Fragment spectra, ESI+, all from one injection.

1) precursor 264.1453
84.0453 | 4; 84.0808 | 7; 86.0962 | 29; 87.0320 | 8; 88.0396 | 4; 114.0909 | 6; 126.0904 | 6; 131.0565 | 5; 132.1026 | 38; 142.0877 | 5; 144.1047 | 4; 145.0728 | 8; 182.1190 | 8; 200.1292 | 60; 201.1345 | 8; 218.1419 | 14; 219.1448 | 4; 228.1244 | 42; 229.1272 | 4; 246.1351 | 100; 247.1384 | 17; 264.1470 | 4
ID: Likely formula C11H21NO6 ([M+H]+, ion C11H22NO6+). It comes off at 0.6 min.
Chance of each structure for C11H21NO6 [M+H]+: CC(C)CC(NCC(=O)C(O)C(O)CO)C(=O)O, p=8% | CC(C)CC(NC1OC(CO)C(O)C1O)C(=O)O (in silico), p=3% | CC(C)CC(NC(=O)CC(O)C(O)CO)C(=O)O (in silico), p=3% | other, p=86%
Fragment ions: 84.0453: C4H6NO+ | 84.0808: C5H10N+ | 86.0962: C5H12N+ | 88.0396: C3H6NO2+ | 114.0909: C6H12NO+ | 132.1026: C6H14NO2+ | 182.1190: C10H16NO2+ loss of CH6O4 | 200.1292: C10H18NO3+ loss of CH2O2 + H2O | 228.1244: C11H18NO4+ loss of 2 H2O | 246.1351: C11H20NO5+ loss of H2O | 264.1470: C11H22NO6+ precursor

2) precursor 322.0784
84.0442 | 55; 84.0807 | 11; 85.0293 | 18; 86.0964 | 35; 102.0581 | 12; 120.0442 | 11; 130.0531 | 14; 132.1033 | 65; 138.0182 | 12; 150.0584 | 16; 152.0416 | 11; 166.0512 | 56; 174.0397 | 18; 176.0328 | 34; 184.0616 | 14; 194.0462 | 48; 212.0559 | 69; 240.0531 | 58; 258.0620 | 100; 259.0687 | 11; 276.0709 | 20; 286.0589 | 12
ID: Likely formula C11H15NO10 ([M+H]+, ion C11H16NO10+). It comes off at 0.6 min.
Chance of each structure for C11H15NO10 [M+H]+: O=C(O)CCC(NC(CC(C(=O)O)C(=O)O)C(=O)O)C(=O)O (in silico), p=8% | O=C(O)CCC(NC(=O)CC(O)(CC(=O)O)C(=O)O)C(=O)O, p=5% | O=C(O)CCC(NC(C(=O)O)C(CC(=O)O)C(=O)O)C(=O)O (in silico), p=3% | other, p=84%
Fragment ions: 84.0442: C4H6NO+ | 84.0807: C5H10N+ | 85.0293: C4H5O2+ | 86.0964: C5H12N+ | 120.0442: C7H6NO+ | 138.0182: C6H4NO3+ | 166.0512: C8H8NO3+ | 174.0397: C6H8NO5+ | 184.0616: C8H10NO4+ | 194.0462: C9H8NO4+ | 212.0559: C9H10NO5+ | 258.0620: C10H12NO7+ loss of CH2O2 + H2O | 259.0687: C10H13NO7+•

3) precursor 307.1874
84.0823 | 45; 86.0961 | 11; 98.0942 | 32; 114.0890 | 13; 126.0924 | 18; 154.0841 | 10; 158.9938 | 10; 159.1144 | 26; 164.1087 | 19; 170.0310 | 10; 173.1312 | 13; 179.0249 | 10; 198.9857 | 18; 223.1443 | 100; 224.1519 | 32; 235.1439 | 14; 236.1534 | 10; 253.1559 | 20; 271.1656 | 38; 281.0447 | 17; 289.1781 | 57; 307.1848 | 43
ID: Composition C13H27N2O6+; not identified further. It comes off at 0.7 min.
Fragment ions: 86.0961: C5H12N+ | 126.0924: C7H12NO+ | 158.9938: C5H3O6+ | 223.1443: C12H19N2O2+ loss of CH8O4 | 224.1519: C12H20N2O2+• | 235.1439: C13H19N2O2+ loss of H8O4 | 236.1534: C13H20N2O2+• | 253.1559: C13H21N2O3+ loss of 3 H2O | 271.1656: C13H23N2O4+ loss of 2 H2O | 307.1848: C13H27N2O6+ precursor

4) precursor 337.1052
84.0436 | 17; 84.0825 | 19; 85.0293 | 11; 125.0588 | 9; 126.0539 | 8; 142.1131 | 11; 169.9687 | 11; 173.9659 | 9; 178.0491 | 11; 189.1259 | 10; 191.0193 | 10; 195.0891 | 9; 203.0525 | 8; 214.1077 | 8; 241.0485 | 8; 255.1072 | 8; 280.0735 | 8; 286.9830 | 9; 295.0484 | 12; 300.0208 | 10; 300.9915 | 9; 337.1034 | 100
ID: Unknown. It comes off at 0.7 min.

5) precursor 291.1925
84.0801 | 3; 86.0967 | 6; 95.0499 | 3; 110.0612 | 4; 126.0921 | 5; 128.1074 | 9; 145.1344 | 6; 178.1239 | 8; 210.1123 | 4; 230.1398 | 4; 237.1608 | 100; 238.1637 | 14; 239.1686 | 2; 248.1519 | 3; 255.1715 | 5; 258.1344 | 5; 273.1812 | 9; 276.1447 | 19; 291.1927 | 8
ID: Likely formula C13H26N2O5 ([M+H]+, ion C13H27N2O5+). It comes off at 1.1 min.
Fragment ions: 86.0967: C5H12N+ | 126.0921: C7H12NO+ | 128.1074: C7H14NO+ | 145.1344: C7H17N2O+ | 178.1239: C11H16NO+ | 230.1398: C11H20NO4+ loss of C2H7NO | 237.1608: C13H21N2O2+ loss of 3 H2O | 255.1715: C13H23N2O3+ loss of 2 H2O | 273.1812: C13H25N2O4+ loss of H2O | 291.1927: C13H27N2O5+ precursor

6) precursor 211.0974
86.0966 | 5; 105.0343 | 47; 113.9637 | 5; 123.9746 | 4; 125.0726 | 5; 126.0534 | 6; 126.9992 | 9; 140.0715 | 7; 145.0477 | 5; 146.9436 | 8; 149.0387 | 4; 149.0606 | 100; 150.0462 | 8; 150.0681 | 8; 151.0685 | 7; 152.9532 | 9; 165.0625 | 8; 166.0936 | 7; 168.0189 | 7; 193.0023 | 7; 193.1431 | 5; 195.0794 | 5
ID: Likely formula C11H14O4 ([M+H]+, ion C11H15O4+). Class: Benzene and substituted derivatives. It comes off at 1.1 min.
Chance of each structure for C11H14O4 [M+H]+: 2-(2-Hydroxyethoxy)ethyl benzoate, O=C(OCCOCCO)c1ccccc1, p=39% | 2-(methoxymethoxy)ethyl benzoate, COCOCCOC(=O)c1ccccc1, p=12% | other, p=49%
Fragment ions: 105.0343: C7H5O+ | 149.0606: C9H9O2+ loss of C2H6O2

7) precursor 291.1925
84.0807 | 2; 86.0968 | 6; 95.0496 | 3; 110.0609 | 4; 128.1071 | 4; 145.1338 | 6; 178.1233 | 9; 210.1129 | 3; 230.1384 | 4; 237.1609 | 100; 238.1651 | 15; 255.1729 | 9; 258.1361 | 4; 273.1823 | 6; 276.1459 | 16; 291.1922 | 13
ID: Likely formula C13H26N2O5 ([M+H]+, ion C13H27N2O5+). It comes off at 1.1 min.
Fragment ions: 86.0968: C5H12N+ | 110.0609: C6H8NO+ | 128.1071: C7H14NO+ | 145.1338: C7H17N2O+ | 178.1233: C11H16NO+ | 230.1384: C11H20NO4+ loss of C2H7NO | 237.1609: C13H21N2O2+ loss of 3 H2O | 273.1823: C13H25N2O4+ loss of H2O | 291.1922: C13H27N2O5+ precursor

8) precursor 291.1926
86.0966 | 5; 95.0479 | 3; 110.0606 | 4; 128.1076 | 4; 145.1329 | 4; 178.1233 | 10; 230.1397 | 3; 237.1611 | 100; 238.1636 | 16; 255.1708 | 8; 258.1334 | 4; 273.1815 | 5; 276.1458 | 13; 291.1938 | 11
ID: Likely formula C13H26N2O5 ([M+H]+, ion C13H27N2O5+). It comes off at 1.1 min.
Fragment ions: 86.0966: C5H12N+ | 178.1233: C11H16NO+ | 237.1611: C13H21N2O2+ loss of 3 H2O | 255.1708: C13H23N2O3+ loss of 2 H2O | 273.1815: C13H25N2O4+ loss of H2O | 291.1938: C13H27N2O5+ precursor

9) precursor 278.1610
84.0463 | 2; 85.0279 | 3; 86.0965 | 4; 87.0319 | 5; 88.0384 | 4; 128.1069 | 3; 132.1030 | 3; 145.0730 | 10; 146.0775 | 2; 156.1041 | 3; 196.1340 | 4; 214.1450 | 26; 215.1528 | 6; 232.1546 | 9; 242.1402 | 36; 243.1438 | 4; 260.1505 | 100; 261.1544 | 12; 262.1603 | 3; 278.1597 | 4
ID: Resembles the [M+H]+ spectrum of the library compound (CC(C)CC(NC(C=O)C(O)C(O)C(O)CO)C(=O)O, m/z 294.1547); the precursor differs by -O. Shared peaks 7, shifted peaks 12. Formula C12H23NO6, [M+H]+. The formula is firmer than the structure. It comes off at 1.8 min.
Fragment ions: 85.0279: C4H5O2+ | 86.0965: C5H12N+ | 128.1069: C7H14NO+ | 132.1030: C6H14NO2+ | 196.1340: C11H18NO2+ loss of CH6O4 | 214.1450: C11H20NO3+ loss of CH2O2 + H2O | 232.1546: C11H22NO4+ loss of CH2O2 | 242.1402: C12H20NO4+ loss of 2 H2O | 260.1505: C12H22NO5+ loss of H2O | 278.1597: C12H24NO6+ precursor

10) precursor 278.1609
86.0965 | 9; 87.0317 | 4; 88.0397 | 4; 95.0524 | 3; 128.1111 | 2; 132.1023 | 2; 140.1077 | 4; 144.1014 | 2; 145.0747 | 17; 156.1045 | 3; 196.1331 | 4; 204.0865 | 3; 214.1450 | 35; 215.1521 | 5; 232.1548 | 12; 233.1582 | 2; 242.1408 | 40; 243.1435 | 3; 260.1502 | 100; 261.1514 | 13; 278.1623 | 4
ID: Likely formula C12H23NO6 ([M+H]+, ion C12H24NO6+). It comes off at 1.8 min.
Fragment ions: 86.0965: C5H12N+ | 140.1077: C8H14NO+ | 214.1450: C11H20NO3+ loss of CH2O2 + H2O | 232.1548: C11H22NO4+ loss of CH2O2 | 260.1502: C12H22NO5+ loss of H2O | 278.1623: C12H24NO6+ precursor

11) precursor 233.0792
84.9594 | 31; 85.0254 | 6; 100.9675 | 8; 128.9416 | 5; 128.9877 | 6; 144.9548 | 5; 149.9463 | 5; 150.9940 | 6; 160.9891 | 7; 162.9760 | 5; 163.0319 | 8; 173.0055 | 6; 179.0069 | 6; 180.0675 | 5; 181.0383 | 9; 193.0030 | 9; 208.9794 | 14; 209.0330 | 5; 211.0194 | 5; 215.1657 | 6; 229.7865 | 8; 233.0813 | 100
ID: Not annotated. It comes off at 1.8 min.

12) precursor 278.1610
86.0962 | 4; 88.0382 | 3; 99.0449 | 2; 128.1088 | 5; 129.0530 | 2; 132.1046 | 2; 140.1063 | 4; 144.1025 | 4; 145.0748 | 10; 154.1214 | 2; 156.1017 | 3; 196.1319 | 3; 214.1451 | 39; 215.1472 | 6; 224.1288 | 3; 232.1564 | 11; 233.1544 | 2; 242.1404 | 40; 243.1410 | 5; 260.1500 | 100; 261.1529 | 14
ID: Likely formula C12H23NO6 ([M+H]+, ion C12H24NO6+). It comes off at 1.8 min.
Fragment ions: 86.0962: C5H12N+ | 214.1451: C11H20NO3+ loss of CH2O2 + H2O | 260.1500: C12H22NO5+ loss of H2O

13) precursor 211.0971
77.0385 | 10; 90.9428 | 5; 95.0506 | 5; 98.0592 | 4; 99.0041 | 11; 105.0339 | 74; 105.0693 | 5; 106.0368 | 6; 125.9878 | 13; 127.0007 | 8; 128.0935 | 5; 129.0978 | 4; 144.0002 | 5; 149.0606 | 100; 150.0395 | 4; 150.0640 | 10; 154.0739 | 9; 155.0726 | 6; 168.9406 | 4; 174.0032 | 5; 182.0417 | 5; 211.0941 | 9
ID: Likely formula C11H14O4 ([M+H]+, ion C11H15O4+). It comes off at 2.2 min.
Chance of each structure for C11H14O4 [M+H]+: 2-(2-Hydroxyethoxy)ethyl benzoate, O=C(OCCOCCO)c1ccccc1, p=30% | 2-(methoxymethoxy)ethyl benzoate, COCOCCOC(=O)c1ccccc1, p=25% | other, p=45%
Fragment ions: 77.0385: C6H5+ | 105.0339: C7H5O+ | 105.0693: C8H9+ | 149.0606: C9H9O2+ loss of C2H6O2

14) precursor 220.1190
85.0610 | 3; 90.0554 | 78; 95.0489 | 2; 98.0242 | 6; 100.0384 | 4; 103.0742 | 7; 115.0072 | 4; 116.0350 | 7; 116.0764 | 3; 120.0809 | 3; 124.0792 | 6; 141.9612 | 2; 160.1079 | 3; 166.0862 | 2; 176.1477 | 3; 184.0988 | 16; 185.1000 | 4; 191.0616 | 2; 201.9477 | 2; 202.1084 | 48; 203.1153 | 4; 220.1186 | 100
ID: [M+H]+ of C9H17NO5: pantothenic acid, CC(C)(CO)C(O)C(=O)NCCC(=O)O. It comes off at 2.5 min.
Chance of each structure for C9H17NO5 [M+H]+: pantothenic acid, CC(C)(CO)C(O)C(=O)NCCC(=O)O, p=90% | other, p=10%
Fragment ions: 90.0554: C3H8NO2+ | 98.0242: C4H4NO2+ | 116.0350: C4H6NO3+ | 202.1084: C9H16NO4+ loss of H2O | 220.1186: C9H18NO5+ precursor

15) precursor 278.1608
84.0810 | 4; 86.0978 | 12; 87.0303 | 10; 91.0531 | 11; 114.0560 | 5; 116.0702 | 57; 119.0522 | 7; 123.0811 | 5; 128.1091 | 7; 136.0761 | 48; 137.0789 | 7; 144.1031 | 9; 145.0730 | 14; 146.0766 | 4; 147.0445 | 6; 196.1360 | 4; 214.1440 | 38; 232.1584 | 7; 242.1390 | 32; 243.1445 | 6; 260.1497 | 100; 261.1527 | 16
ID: Likely formula C12H23NO6 ([M+H]+, ion C12H24NO6+). It comes off at 2.5 min.
Fragment ions: 84.0810: C5H10N+ | 114.0560: C5H8NO2+ | 116.0702: C5H10NO2+ | 123.0811: C8H11O+ | 136.0761: C8H10NO+ | 144.1031: C7H14NO2+ | 147.0445: C9H7O2+ | 214.1440: C11H20NO3+ loss of CH2O2 + H2O | 242.1390: C12H20NO4+ loss of 2 H2O | 260.1497: C12H22NO5+ loss of H2O

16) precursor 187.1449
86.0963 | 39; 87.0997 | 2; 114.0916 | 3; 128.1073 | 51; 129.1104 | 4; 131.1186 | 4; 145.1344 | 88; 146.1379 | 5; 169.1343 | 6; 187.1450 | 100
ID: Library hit: N-(5-acetamidopentyl)acetamide; C9H18N2O2; [M+H]+; CC(=O)NCCCCCNC(C)=O. It comes off at 2.6 min.
Fragment ions: 86.0963: C5H12N+ | 114.0916: C6H12NO+ loss of C3H7NO | 128.1073: C7H14NO+ loss of C2H5NO | 131.1186: C6H15N2O+ loss of C3H4O | 145.1344: C7H17N2O+ loss of C2H2O | 169.1343: C9H17N2O+ loss of H2O | 187.1450: C9H19N2O2+ precursor

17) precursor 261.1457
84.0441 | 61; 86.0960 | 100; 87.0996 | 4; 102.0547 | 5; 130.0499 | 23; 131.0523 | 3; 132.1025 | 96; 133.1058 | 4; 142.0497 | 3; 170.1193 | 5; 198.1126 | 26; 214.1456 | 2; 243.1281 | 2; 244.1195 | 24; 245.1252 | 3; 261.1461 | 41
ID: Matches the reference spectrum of gamma-Glutamylleucine. Formula C11H20N2O5, ion [M+H]+, structure CC(C)CC(NC(=O)CCC(N)C(=O)O)C(=O)O. A positional isomer or stereoisomer could give the same spectrum. It comes off at 2.6 min.
Fragment ions: 84.0441: C4H6NO+ | 86.0960: C5H12N+ | 102.0547: C4H8NO2+ | 130.0499: C5H8NO3+ | 132.1025: C6H14NO2+ | 142.0497: C6H8NO3+ | 198.1126: C10H16NO3+ loss of CH5NO2 | 244.1195: C11H18NO5+ loss of NH3 | 261.1461: C11H21N2O5+ precursor

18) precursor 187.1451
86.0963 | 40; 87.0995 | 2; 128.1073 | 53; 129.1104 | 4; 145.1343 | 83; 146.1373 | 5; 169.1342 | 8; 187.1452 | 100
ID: [M+H]+ of C9H18N2O2: N-(5-acetamidopentyl)acetamide, CC(=O)NCCCCCNC(C)=O. Class: Carboxylic acids and derivatives. It comes off at 2.6 min.
Chance of each structure for C9H18N2O2 [M+H]+: N-(5-acetamidopentyl)acetamide, CC(=O)NCCCCCNC(C)=O, p=100% | other, p=0%
Fragment ions: 86.0963: C5H12N+ | 128.1073: C7H14NO+ loss of C2H5NO | 145.1343: C7H17N2O+ loss of C2H2O | 169.1342: C9H17N2O+ loss of H2O | 187.1452: C9H19N2O2+ precursor

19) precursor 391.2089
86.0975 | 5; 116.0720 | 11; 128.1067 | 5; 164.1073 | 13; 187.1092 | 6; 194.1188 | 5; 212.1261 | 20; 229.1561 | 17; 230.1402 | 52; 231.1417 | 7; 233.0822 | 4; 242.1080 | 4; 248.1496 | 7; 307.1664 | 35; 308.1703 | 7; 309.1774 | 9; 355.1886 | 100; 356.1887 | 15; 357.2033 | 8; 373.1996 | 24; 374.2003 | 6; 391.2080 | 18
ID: Likely formula C17H30N2O8 ([M+H]+, ion C17H31N2O8+). It comes off at 2.6 min.
Chance of each structure for C17H30N2O8 [M+H]+: CC(C)CC(NCC(=O)C(O)C(O)C(O)CO)C(=O)N1CCCC1C(=O)O (in silico), p=17% | CCC(C)C(NCC(=O)C(O)C(O)C(O)CO)C(=O)N1CCCC1C(=O)O (in silico), p=3% | other, p=80%
Fragment ions: 86.0975: C5H12N+ | 128.1067: C7H14NO+ | 164.1073: C10H14NO+ | 187.1092: C8H15N2O3+ | 194.1188: C11H16NO2+ | 229.1561: C11H21N2O3+ | 230.1402: C11H20NO4+ | 248.1496: C11H22NO5+ | 307.1664: C16H23N2O4+ loss of CH8O4 | 355.1886: C17H27N2O6+ loss of 2 H2O | 391.2080: C17H31N2O8+ precursor

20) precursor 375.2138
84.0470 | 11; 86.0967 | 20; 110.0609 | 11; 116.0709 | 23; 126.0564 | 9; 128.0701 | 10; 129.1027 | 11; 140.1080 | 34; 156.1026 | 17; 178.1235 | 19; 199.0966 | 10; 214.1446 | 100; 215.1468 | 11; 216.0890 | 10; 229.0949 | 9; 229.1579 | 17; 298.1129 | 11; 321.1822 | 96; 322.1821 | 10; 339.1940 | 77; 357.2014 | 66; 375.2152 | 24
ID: Composition C17H31N2O7+; not identified further. May be an in-source fragment. It comes off at 2.7 min.
Fragment ions: 86.0967: C5H12N+ | 110.0609: C6H8NO+ | 116.0709: C5H10NO2+ | 128.0701: C6H10NO2+ | 129.1027: C6H13N2O+ | 140.1080: C8H14NO+ | 156.1026: C8H14NO2+ | 178.1235: C11H16NO+ | 199.0966: C10H15O4+ | 214.1446: C11H20NO3+ | 321.1822: C17H25N2O4+ loss of 3 H2O | 375.2152: C17H31N2O7+ precursor

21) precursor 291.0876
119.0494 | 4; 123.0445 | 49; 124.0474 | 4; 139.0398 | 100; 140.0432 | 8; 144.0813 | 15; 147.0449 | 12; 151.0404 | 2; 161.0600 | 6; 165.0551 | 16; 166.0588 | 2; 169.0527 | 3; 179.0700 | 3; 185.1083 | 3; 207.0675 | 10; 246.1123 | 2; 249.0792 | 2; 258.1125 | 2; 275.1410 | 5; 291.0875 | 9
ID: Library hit: epicatechin; C15H14O6; [M+H]+; Oc1cc(O)c2c(c1)OC(c1ccc(O)c(O)c1)C(O)C2. Could also be 3`,4,4`,5,7-Pentahydroxyflavan (Oc1cc(O)c2c(c1)OC(c1ccc(O)c(O)c1)CC2O). It comes off at 2.7 min.
Fragment ions: 119.0494: C8H7O+ | 123.0445: C7H7O2+ | 139.0398: C7H7O3+ | 147.0449: C9H7O2+ | 161.0600: C10H9O2+ | 165.0551: C9H9O3+ | 179.0700: C10H11O3+ | 291.0875: C15H15O6+ precursor

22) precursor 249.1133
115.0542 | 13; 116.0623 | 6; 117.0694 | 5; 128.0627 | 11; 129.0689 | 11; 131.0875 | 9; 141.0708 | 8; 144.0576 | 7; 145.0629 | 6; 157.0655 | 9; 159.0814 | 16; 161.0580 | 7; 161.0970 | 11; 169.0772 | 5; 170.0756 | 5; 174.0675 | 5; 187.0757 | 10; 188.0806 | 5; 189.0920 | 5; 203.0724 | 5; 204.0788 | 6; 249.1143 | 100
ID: Composition C14H17O4+; not identified further. It comes off at 2.9 min.
Fragment ions: 115.0542: C9H7+ | 116.0623: C9H8+• | 117.0694: C9H9+ | 128.0627: C10H8+• | 141.0708: C11H9+ | 144.0576: C10H8O+• | 157.0655: C11H9O+ loss of C3H8O3 | 159.0814: C11H11O+ loss of C3H6O3 | 161.0970: C11H13O+ loss of C3H4O3 | 174.0675: C11H10O2+• | 187.0757: C12H11O2+ loss of C2H6O2 | 189.0920: C12H13O2+ loss of C2H4O2 | 204.0788: C12H12O3+• | 249.1143: C14H17O4+ precursor

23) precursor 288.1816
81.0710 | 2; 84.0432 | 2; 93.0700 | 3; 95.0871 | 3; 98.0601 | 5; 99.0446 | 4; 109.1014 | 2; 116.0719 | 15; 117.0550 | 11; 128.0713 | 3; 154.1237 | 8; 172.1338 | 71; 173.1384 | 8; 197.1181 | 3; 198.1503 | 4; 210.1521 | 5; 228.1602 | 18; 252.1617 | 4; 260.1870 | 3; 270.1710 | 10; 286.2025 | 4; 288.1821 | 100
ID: Composition C14H26NO5+; not identified further. It comes off at 2.9 min.
Fragment ions: 98.0601: C5H8NO+ | 99.0446: C5H7O2+ | 117.0550: C5H9O3+ | 128.0713: C6H10NO2+ | 154.1237: C9H16NO+ | 172.1338: C9H18NO2+ | 197.1181: C11H17O3+ loss of C3H9NO2 | 198.1503: C11H20NO2+ loss of C3H6O3 | 228.1602: C12H22NO3+ loss of C2H4O2 | 270.1710: C14H24NO4+ loss of H2O | 288.1821: C14H26NO5+ precursor

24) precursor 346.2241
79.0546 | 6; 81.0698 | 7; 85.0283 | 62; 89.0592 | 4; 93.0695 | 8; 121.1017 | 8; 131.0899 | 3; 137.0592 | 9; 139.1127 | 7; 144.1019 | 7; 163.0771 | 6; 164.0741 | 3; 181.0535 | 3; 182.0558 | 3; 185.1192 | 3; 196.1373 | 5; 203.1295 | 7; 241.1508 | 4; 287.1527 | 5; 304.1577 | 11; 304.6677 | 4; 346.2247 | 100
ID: acylcarnitine; CAR 10:1;O2; C17H31NO6; [M+H]+. It comes off at 2.9 min.
Fragment ions: 79.0546: C6H7+ | 81.0698: C6H9+ | 85.0283: C4H5O2+ | 89.0592: C4H9O2+ | 93.0695: C7H9+ | 121.1017: C9H13+ | 137.0592: C8H9O2+ | 139.1127: C9H15O+ | 144.1019: C7H14NO2+ | 346.2247: C17H32NO6+ precursor

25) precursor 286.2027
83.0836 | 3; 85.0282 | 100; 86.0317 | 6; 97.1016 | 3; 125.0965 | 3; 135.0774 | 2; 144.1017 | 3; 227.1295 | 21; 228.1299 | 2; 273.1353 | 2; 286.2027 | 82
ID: [M+H]+ of CAR 8:1, C15H27NO4 (rule-based lipid annotation). It comes off at 3.0 min.
Fragment ions: 85.0282: C4H5O2+ | 286.2027: C15H28NO4+ precursor

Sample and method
Sample origin: Homo sapiens
MS platform: maXis
Extract: 90% ethanol
Treatment: antibiotic use: Never
Material: stool
Cesarean delivery: No
Clinical group: rotavirus vaccine responder
Title: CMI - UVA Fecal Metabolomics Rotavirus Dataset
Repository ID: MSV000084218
